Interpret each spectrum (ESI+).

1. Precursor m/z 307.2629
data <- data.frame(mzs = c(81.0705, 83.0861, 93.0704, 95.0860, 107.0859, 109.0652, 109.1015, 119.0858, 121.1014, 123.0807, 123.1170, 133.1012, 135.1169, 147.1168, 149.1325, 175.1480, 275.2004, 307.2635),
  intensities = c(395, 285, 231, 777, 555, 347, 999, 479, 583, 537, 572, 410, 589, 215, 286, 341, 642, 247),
  ion = c("C6H9+", "C6H11+", "C7H9+", "C7H11+", "C8H11+", "C7H9O+", "C8H13+", "C9H11+", NA, NA, "C9H15+", NA, "C10H15+", "C11H15+", "C11H17+", "C13H19+", NA, "precursor"))
Result: The ion is C20H35O2+. Confidence 1.00. Retention time: 643 s.

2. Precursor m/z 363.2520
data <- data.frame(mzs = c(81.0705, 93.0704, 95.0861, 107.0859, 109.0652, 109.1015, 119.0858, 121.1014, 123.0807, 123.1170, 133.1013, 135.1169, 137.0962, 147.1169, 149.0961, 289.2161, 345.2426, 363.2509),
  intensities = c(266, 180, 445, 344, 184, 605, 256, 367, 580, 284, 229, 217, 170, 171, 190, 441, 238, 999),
  ion = c("C6H9+", "C7H9+", "C7H11+", "C8H11+", "C7H9O+", "C8H13+", "C9H11+", NA, NA, "C9H15+", NA, "C10H15+", NA, "C11H15+", "C10H13O+", NA, "C22H33O3+ loss of H2O", "precursor"))
Result: Level 3: related to the [M+H]+ ion of 6-Oxocativic acid, CC1=CC(=O)C2C(C)(C)CCCC2(C)C1CCC(C)CC(=O)O, with +C2H2O (+42.0106 Da). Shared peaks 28, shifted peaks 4. Formula C22H34O4, [M+H]+. The formula is firmer than the structure. Retention time: 644 s.

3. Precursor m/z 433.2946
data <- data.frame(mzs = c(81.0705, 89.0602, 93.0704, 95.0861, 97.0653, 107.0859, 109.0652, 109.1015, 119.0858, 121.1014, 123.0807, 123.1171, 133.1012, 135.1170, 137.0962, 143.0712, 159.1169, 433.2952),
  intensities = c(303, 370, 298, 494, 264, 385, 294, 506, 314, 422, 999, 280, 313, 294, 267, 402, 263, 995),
  ion = c("C6H9+", NA, "C7H9+", "C7H11+", "C6H9O+", "C8H11+", "C7H9O+", "C8H13+", "C9H11+", NA, NA, "C9H15+", NA, "C10H15+", NA, "C7H11O3+", "C12H15+", "precursor"))
Result: Tentative composition C26H41O5+. Confidence 0.82. Retention time: 644 s.

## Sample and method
Source given for the study: environmental samples
Mass spectrometer: Q Exactive
This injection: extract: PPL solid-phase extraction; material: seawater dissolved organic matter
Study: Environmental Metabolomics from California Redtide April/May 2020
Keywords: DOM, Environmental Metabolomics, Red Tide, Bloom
